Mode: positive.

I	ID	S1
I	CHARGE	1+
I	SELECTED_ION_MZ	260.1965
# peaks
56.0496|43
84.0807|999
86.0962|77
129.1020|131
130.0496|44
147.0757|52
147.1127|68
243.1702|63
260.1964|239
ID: Ion formula C12H26N3O3+; adduct and structure open. Estimated probability 1.00. RT 66 s.
Peak formulas, by exact mass: 56.0496 C3H6N+; 84.0807 C5H10N+; 86.0962 C5H12N+; 129.1020 C6H13N2O+; 130.0496 C5H8NO3+; 147.0757 C5H11N2O3+; 147.1127 C6H15N2O2+; 243.1702 C12H23N2O3+ (loss of NH3); 260.1964 precursor

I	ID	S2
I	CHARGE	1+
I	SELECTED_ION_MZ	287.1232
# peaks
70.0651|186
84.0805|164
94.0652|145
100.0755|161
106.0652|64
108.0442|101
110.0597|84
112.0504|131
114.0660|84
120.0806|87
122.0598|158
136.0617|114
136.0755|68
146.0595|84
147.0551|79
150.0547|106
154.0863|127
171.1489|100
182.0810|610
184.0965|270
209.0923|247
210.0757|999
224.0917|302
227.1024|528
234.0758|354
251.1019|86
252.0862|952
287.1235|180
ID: Ion formula C12H19N2O6+; adduct and structure open. Estimated probability 0.98. RT 66 s.
Peak formulas, by exact mass: 70.0651 C4H8N+; 84.0805 C5H10N+; 94.0652 C6H8N+; 100.0755 C5H10NO+; 106.0652 C7H8N+; 108.0442 C6H6NO+; 110.0597 C6H8NO+; 120.0806 C8H10N+; 122.0598 C7H8NO+; 136.0755 C8H10NO+; 146.0595 C9H8NO+; 147.0551 C8H7N2O+; 150.0547 C8H8NO2+; 154.0863 C8H12NO2+; 171.1489 C9H19N2O+; 182.0810 C9H12NO3+; 184.0965 C9H14NO3+; 209.0923 C10H13N2O3+ (loss of C2H6O3); 210.0757 C10H12NO4+ (loss of C2H7NO2); 224.0917 C11H14NO4+ (loss of CH5NO2); 227.1024 C10H15N2O4+ (loss of C2H4O2); 234.0758 C12H12NO4+ (loss of 2 H2O + NH3); 251.1019 C12H15N2O4+ (loss of 2 H2O); 252.0862 C12H14NO5+ (loss of H2O + NH3); 287.1235 precursor

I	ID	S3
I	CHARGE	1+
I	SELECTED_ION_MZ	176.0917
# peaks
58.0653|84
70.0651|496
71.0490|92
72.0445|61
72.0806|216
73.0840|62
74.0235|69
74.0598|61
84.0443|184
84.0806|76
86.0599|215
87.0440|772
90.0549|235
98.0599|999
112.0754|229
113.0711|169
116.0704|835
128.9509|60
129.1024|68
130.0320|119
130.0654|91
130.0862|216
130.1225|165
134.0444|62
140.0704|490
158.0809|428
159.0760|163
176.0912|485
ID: C7H14NO4+; most likely C7H13NO4 as [M+H]+. No structure assigned. Estimated probability 0.97. RT 66 s.
Peak formulas, by exact mass: 58.0653 C3H8N+; 70.0651 C4H8N+; 71.0490 C4H7O+; 72.0445 C3H6NO+; 72.0806 C4H10N+; 74.0235 C2H4NO2+; 74.0598 C3H8NO+; 84.0443 C4H6NO+ (loss of C3H8O3); 84.0806 C5H10N+ (loss of C2H4O4); 86.0599 C4H8NO+ (loss of C3H6O3); 87.0440 C4H7O2+ (loss of C3H7NO2); 90.0549 C3H8NO2+ (loss of C4H6O2); 98.0599 C5H8NO+ (loss of C2H6O3); 112.0754 C6H10NO+ (loss of CH2O2 + H2O); 116.0704 C5H10NO2+ (loss of C2H4O2); 130.0862 C6H12NO2+ (loss of CH2O2); 134.0444 C4H8NO4+ (loss of C3H6); 140.0704 C7H10NO2+ (loss of 2 H2O); 158.0809 C7H12NO3+ (loss of H2O); 176.0912 precursor
Candidates for C7H13NO4 [M+H]+, with the chance of each: Spermidic acid, O=C(O)CCCNCCC(=O)O 48%; something else 52%

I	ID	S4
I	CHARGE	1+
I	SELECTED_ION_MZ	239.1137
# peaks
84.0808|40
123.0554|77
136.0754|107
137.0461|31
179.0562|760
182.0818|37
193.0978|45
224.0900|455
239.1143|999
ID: C10H15N4O3+; most likely C10H14N4O3 as [M+H]+. No structure assigned. Estimated probability 0.78. RT 69 s.
Peak formulas, by exact mass: 84.0808 C5H10N+; 123.0554 C6H7N2O+; 136.0754 C8H10NO+; 137.0461 C5H5N4O+; 179.0562 C7H7N4O2+ (loss of C3H8O); 182.0818 C9H12NO3+ (loss of CH3N3); 224.0900 C9H12N4O3+•; 239.1143 precursor
Candidates for C10H14N4O3 [M+H]+, with the chance of each: CC1=Nc2c([nH]c(=O)[nH]c2=O)N(CCO)C1C 10%; something else 90%

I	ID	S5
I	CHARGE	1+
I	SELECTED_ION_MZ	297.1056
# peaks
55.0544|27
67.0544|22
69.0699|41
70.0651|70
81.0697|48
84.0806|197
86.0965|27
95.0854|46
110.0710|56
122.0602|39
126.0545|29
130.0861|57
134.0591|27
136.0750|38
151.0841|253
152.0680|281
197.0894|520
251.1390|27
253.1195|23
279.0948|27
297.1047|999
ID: C11H18N2NaO6+; most likely C11H18N2O6 as [M+Na]+. No structure assigned. Likely class: Carboxylic acids and derivatives. Estimated probability 0.92. RT 69 s.
Peak formulas, by exact mass: 55.0544 C4H7+; 67.0544 C5H7+; 69.0699 C5H9+; 70.0651 C4H8N+; 81.0697 C6H9+; 84.0806 C5H10N+; 86.0965 C5H12N+; 95.0854 C7H11+; 122.0602 C7H8NO+; 126.0545 C6H8NO2+; 130.0861 C6H12NO2+; 134.0591 C8H8NO+; 136.0750 C8H10NO+; 151.0841 C6H12N2NaO+; 152.0680 C6H11NNaO2+; 197.0894 C7H14N2NaO3+; 279.0948 C11H16N2NaO5+ (loss of H2O); 297.1047 precursor

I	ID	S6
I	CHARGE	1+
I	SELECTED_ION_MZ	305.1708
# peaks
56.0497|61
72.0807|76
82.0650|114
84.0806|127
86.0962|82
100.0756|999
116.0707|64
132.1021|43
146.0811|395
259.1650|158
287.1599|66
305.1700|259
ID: C13H25N2O6+; most likely C13H24N2O6 as [M+H]+. No structure assigned. Estimated probability 0.99. RT 204 s.
Peak formulas, by exact mass: 56.0497 C3H6N+; 72.0807 C4H10N+; 82.0650 C5H8N+; 84.0806 C5H10N+; 86.0962 C5H12N+; 100.0756 C5H10NO+; 116.0707 C5H10NO2+; 132.1021 C6H14NO2+; 146.0811 C6H12NO3+; 259.1650 C12H23N2O4+ (loss of CH2O2); 287.1599 C13H23N2O5+ (loss of H2O); 305.1700 precursor
Candidates for C13H24N2O6 [M+H]+, with the chance of each: CCC(C)C(NC(=O)C(NC(C)C(=O)O)C(C)O)C(=O)O (in silico) 5%; CCC(C)C(NC(=O)C(C)NC(C(=O)O)C(C)O)C(=O)O (in silico) 5%; something else 90%

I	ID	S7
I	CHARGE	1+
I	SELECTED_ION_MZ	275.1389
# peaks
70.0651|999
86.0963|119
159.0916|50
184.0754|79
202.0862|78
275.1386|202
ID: C15H19N2O3+; most likely C15H18N2O3 as [M+H]+. No structure assigned. Estimated probability 0.88. RT 236 s.
Peak formulas, by exact mass: 70.0651 C4H8N+; 86.0963 C5H12N+; 159.0916 C10H11N2+; 184.0754 C12H10NO+ (loss of C3H9NO2); 202.0862 C12H12NO2+ (loss of C3H7NO); 275.1386 precursor

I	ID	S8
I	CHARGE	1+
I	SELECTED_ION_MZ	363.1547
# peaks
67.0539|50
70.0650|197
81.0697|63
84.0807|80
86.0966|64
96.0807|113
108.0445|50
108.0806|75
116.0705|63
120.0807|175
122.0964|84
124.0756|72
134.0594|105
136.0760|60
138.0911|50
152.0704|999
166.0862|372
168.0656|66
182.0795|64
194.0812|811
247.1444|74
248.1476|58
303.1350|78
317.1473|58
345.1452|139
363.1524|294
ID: C18H23N2O6+; most likely C18H22N2O6 as [M+H]+. No structure assigned. Estimated probability 0.81. RT 248 s.
Peak formulas, by exact mass: 67.0539 C5H7+; 70.0650 C4H8N+; 81.0697 C6H9+; 84.0807 C5H10N+; 86.0966 C5H12N+; 96.0807 C6H10N+; 108.0445 C6H6NO+; 108.0806 C7H10N+; 116.0705 C5H10NO2+; 120.0807 C8H10N+; 122.0964 C8H12N+; 124.0756 C7H10NO+; 134.0594 C8H8NO+; 136.0760 C8H10NO+; 138.0911 C8H12NO+; 152.0704 C8H10NO2+; 166.0862 C9H12NO2+; 168.0656 C8H10NO3+; 194.0812 C10H12NO3+; 247.1444 C14H19N2O2+; 345.1452 C18H21N2O5+ (loss of H2O); 363.1524 precursor

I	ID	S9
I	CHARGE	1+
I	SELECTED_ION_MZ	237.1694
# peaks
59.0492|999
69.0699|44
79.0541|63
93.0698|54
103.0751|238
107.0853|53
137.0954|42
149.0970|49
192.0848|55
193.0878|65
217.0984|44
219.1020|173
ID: C11H25O5+; most likely C11H24O5 as [M+H]+. No structure assigned. Estimated probability 0.94. RT 259 s.
Peak formulas, by exact mass: 59.0492 C3H7O+; 69.0699 C5H9+; 79.0541 C6H7+; 93.0698 C7H9+; 103.0751 C5H11O2+; 107.0853 C8H11+; 137.0954 C9H13O+
Candidates for C11H24O5 [M+H]+, with the chance of each: COCCOCCCOCCOCCOC (in silico) 8%; COCCOCCOCC(C)OCCOC (in silico) 5%; something else 87%

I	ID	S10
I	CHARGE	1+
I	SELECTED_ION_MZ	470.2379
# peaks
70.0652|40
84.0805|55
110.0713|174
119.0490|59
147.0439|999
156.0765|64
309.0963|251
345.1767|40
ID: C23H36NO9+; most likely C23H32O9 as [M+NH4]+. No structure assigned. Estimated probability 0.93. RT 274 s.
Peak formulas, by exact mass: 119.0490 C8H7O+; 147.0439 C9H7O2+; 309.0963 C15H17O7+

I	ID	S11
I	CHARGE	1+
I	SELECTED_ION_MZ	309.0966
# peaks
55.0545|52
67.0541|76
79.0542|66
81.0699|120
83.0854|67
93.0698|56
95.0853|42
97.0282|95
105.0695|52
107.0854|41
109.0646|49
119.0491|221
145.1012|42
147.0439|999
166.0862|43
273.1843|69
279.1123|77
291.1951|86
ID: Ion formula C15H17O7+; adduct and structure open. Estimated probability 1.00. May be an in-source fragment of S10. RT 278 s.
Peak formulas, by exact mass: 55.0545 C4H7+; 67.0541 C5H7+; 79.0542 C6H7+; 81.0699 C6H9+; 83.0854 C6H11+; 93.0698 C7H9+; 95.0853 C7H11+; 97.0282 C5H5O2+; 105.0695 C8H9+; 107.0854 C8H11+; 109.0646 C7H9O+; 119.0491 C8H7O+; 145.1012 C11H13+; 147.0439 C9H7O2+

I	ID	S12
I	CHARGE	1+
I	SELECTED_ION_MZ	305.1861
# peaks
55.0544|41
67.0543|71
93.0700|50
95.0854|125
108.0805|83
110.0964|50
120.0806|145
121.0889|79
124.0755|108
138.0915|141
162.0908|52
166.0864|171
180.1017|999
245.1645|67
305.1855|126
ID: Ion formula C17H25N2O3+; adduct and structure open. Estimated probability 0.98. RT 279 s.
Peak formulas, by exact mass: 55.0544 C4H7+; 67.0543 C5H7+; 93.0700 C7H9+; 95.0854 C7H11+; 108.0805 C7H10N+; 110.0964 C7H12N+; 120.0806 C8H10N+; 124.0755 C7H10NO+; 138.0915 C8H12NO+; 162.0908 C10H12NO+; 166.0864 C9H12NO2+; 180.1017 C10H14NO2+; 245.1645 C15H21N2O+ (loss of C2H4O2); 305.1855 precursor

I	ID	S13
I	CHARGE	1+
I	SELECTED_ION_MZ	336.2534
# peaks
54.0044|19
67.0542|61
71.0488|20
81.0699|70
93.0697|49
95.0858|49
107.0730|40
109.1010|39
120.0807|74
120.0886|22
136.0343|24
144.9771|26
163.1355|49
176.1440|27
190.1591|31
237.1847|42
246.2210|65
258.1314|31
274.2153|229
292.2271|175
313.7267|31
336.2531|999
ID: Ion formula C20H34NO3+; adduct and structure open. Estimated probability 0.99. RT 290 s.
Peak formulas, by exact mass: 67.0542 C5H7+; 71.0488 C4H7O+; 81.0699 C6H9+; 93.0697 C7H9+; 95.0858 C7H11+; 107.0730 C7H9N+•; 109.1010 C8H13+; 120.0807 C8H10N+; 163.1355 C11H17N+•; 176.1440 C12H18N+; 190.1591 C13H20N+; 237.1847 C15H25O2+ (loss of C5H9NO); 246.2210 C17H28N+ (loss of C3H6O3); 274.2153 C18H28NO+ (loss of C2H6O2); 292.2271 C18H30NO2+ (loss of C2H4O); 336.2531 precursor

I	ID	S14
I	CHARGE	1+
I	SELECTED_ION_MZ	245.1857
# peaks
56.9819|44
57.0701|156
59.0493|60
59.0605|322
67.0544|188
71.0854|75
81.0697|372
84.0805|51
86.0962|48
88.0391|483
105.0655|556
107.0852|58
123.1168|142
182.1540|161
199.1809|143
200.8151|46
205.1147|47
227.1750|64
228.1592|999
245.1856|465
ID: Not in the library, but it fragments like Asn-C9:0 (CCCCCCCCC(=O)NC(CC(N)=O)C(=O)O) offset by -27.9949 = -CO. Likely C12H24N2O3, observed as [M+H]+. The scaffold is a hypothesis. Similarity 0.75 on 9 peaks. RT 294 s.
Peak formulas, by exact mass: 57.0701 C4H9+; 59.0605 C2H7N2+; 67.0544 C5H7+; 71.0854 C5H11+; 81.0697 C6H9+; 88.0391 C3H6NO2+; 105.0655 C3H9N2O2+; 123.1168 C9H15+; 228.1592 C12H22NO3+ (loss of NH3); 245.1856 precursor

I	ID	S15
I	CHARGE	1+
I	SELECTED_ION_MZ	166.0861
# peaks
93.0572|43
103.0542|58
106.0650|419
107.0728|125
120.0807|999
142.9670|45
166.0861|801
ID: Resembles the [M+H]+ spectrum of 4-(Dimethylamino)benzaldehyde (CN(C)c1ccc(C=O)cc1, m/z 150.0913); the precursor differs by +O. Ion C9H12NO2+, neutral C9H11NO2. The formula is firmer than the structure. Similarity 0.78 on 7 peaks. RT 299 s.
Peak formulas, by exact mass: 103.0542 C8H7+ (loss of CH5NO2); 106.0650 C7H8N+ (loss of C2H4O2); 107.0728 C7H9N+•; 120.0807 C8H10N+ (loss of CH2O2); 166.0861 precursor

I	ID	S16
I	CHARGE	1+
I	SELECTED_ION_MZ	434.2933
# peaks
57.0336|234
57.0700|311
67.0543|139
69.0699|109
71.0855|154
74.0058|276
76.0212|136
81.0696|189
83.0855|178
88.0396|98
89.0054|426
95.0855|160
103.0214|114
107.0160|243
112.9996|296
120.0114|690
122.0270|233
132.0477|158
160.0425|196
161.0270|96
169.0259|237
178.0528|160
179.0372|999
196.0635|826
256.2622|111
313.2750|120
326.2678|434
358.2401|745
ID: C22H44NO5S+; most likely C22H43NO5S as [M+H]+. No structure assigned. Estimated probability 0.97. RT 459 s.
Peak formulas, by exact mass: 57.0336 C3H5O+; 57.0700 C4H9+; 67.0543 C5H7+; 69.0699 C5H9+; 71.0855 C5H11+; 74.0058 C2H4NS+; 76.0212 C2H6NS+; 81.0696 C6H9+; 83.0855 C6H11+; 88.0396 C3H6NO2+; 89.0054 C3H5OS+; 95.0855 C7H11+; 103.0214 C4H7OS+; 107.0160 C3H7O2S+; 120.0114 C3H6NO2S+; 122.0270 C3H8NO2S+; 132.0477 C5H10NOS+; 160.0425 C6H10NO2S+; 161.0270 C6H9O3S+; 178.0528 C6H12NO3S+; 179.0372 C6H11O4S+; 196.0635 C6H14NO4S+; 256.2622 C16H34NO+; 326.2678 C19H36NO3+; 358.2401 C19H36NO3S+ (loss of C3H8O2)
Candidates for C22H43NO5S [M+H]+, with the chance of each: CCCCCCCCCCCCCCCC(=O)NC(CSCC(O)CO)C(=O)O 50%; CCCCCCCCCCCCCCCC(=O)NC(CSC(CO)CO)C(=O)O 9%; something else 41%

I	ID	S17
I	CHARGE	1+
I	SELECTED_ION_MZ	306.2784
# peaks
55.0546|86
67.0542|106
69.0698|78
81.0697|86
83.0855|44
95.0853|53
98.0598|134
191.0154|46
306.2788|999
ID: C20H36NO+; most likely C20H35NO as [M+H]+. No structure assigned. Estimated probability 0.71. RT 465 s.
Peak formulas, by exact mass: 55.0546 C4H7+; 67.0542 C5H7+; 69.0698 C5H9+; 81.0697 C6H9+; 83.0855 C6H11+; 95.0853 C7H11+; 98.0598 C5H8NO+; 306.2788 precursor
Candidates for C20H35NO [M+H]+, with the chance of each: 2-[(8Z,11Z)-heptadeca-8,11-dienyl]-4,5-dihydro-1,3-oxazole, CCCCCC=CCC=CCCCCCCCC1=NCCO1 49%; something else 51%

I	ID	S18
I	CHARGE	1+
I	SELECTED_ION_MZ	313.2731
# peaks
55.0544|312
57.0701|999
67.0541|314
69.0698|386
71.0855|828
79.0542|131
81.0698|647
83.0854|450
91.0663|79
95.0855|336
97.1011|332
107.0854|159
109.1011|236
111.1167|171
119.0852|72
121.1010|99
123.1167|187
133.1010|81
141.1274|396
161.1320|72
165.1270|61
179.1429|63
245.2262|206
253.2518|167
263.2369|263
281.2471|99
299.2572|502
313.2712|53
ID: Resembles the [M+H-H2O]+ spectrum of 9,10-Dihydroxystearic acid (CCCCCCCCC(O)C(O)CCCCCCCC(=O)O, m/z 299.2581); the precursor differs by +CH2. Ion formula C19H37O3+. Treat the relationship as a lead only. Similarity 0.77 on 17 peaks. RT 512 s.
Peak formulas, by exact mass: 55.0544 C4H7+; 57.0701 C4H9+; 67.0541 C5H7+; 69.0698 C5H9+; 71.0855 C5H11+; 81.0698 C6H9+; 83.0854 C6H11+; 95.0855 C7H11+; 97.1011 C7H13+; 109.1011 C8H13+; 111.1167 C8H15+; 123.1167 C9H15+; 133.1010 C10H13+; 141.1274 C9H17O+; 161.1320 C12H17+; 245.2262 C18H29+ (loss of CH8O3); 253.2518 C17H33O+ (loss of C2H4O2); 263.2369 C18H31O+ (loss of CH6O2); 299.2572 C18H35O3+ (loss of CH2); 313.2712 precursor

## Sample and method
Species: Mus musculus
Instrument: Q Exactive
Preparation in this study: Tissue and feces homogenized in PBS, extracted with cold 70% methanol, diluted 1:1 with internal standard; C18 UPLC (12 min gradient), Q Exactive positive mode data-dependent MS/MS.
Extract: 70% methanol
Genotype: heterozygous Baat knockout
Material: feces
Title: BAAT knockout mouse metabolome
Repository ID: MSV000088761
